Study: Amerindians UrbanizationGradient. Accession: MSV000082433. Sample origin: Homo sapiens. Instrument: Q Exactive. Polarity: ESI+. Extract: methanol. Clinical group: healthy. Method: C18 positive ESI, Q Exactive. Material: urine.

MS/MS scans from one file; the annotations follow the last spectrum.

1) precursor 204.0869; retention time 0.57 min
  70.0655 (0.071) (C4H8N+)
  84.0446 (0.080) (C4H6NO+)
  85.0286 (0.491) (C4H5O2+)
  86.0966 (0.136) (C5H12N+)
  87.0442 (0.198) (C4H7O2+)
  98.0602 (0.219) (C5H8NO+)
  100.0758 (0.375) (C5H10NO+)
  112.0757 (0.078) (C6H10NO+ (loss of C2H4O4))
  116.0708 (0.078) (C5H10NO2+ (loss of C3H4O3))
  126.0551 (0.846) (C6H8NO2+ (loss of C2H6O3))
  127.0391 (0.067) (C6H7O3+ (loss of C2H7NO2))
  138.0551 (0.090) (C7H8NO2+ (loss of CH6O3))
  140.0707 (0.331) (C7H10NO2+ (loss of CH2O2 + H2O))
  144.0656 (1.000) (C6H10NO3+ (loss of C2H4O2))
  145.0497 (0.167) (C6H9O4+ (loss of C2H5NO))
  158.0813 (0.116) (C7H12NO3+ (loss of CH2O2))
  162.0552 (0.203)
  162.0757 (0.067) (C6H12NO4+ (loss of C2H2O))
  168.0655 (0.106) (C8H10NO3+ (loss of 2 H2O))
  168.1020 (0.062)
  186.0763 (0.120) (C8H12NO4+ (loss of H2O))
  186.1124 (0.109)
2) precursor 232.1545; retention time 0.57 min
  60.0813 (0.093) (C3H10N+)
  85.0286 (1.000) (C4H5O2+)
  126.0915 (0.073) (C7H12NO+)
  173.0810 (0.188) (C8H13O4+ (loss of C3H9N))
  232.1546 (0.388) (C11H22NO4+ (precursor))
3) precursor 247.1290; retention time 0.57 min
  70.0291 (0.319) (C3H4NO+)
  72.0811 (0.747) (C4H10N+)
  74.0240 (0.186) (C2H4NO2+)
  84.0446 (0.452) (C4H6NO+)
  86.0966 (1.000) (C5H12N+)
  88.0394 (0.064) (C3H6NO2+)
  91.0543 (0.282) (C7H7+)
  107.0492 (0.051) (C7H7O+)
  118.0863 (0.576) (C5H12NO2+)
  129.0659 (0.212) (C5H9N2O2+)
  130.0500 (0.198) (C5H8NO3+)
  132.1020 (0.374) (C6H14NO2+)
  136.0759 (0.069) (C8H10NO+)
  155.1180 (0.097) (C8H15N2O+ (loss of C2H4O4))
  156.1022 (0.050) (C8H14NO2+ (loss of C2H5NO3))
  171.0651 (0.041) (C8H11O4+ (loss of C2H8N2O))
  184.0970 (0.232) (C9H14NO3+ (loss of CH5NO2))
  201.1234 (0.673) (C9H17N2O3+ (loss of CH2O2))
  230.1024 (0.123) (C10H16NO5+ (loss of NH3))
  231.0685 (0.050)
  247.1291 (0.296) (C10H19N2O5+ (precursor))

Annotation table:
1 (204.0869): Composition C8H14NO5+; not identified further.
2 (232.1545): Level 3: CAR 4:0 | C11H21NO4 | [M+H]+. The spectrum gives chain length, not branching or attachment site.
3 (247.1290): Likely formula C10H18N2O5 ([M+H]+, ion C10H19N2O5+).
Structure candidates for C10H18N2O5 [M+H]+, most likely first: gamma-glutamylvaline, CC(C)C(NC(=O)CCC(N)C(=O)O)C(=O)O 0.25; H-glu-val-oh, CC(C)C(NC(=O)C(N)CCC(=O)O)C(=O)O 0.07; Asp-Ile, CCC(C)C(NC(=O)C(N)CC(=O)O)C(=O)O 0.05; 2-amino-5-[[(1S)-1-carboxybutyl]amino]-5-oxopentanoic acid, CCCC(NC(=O)CCC(N)C(=O)O)C(=O)O 0.04; none of these 0.59
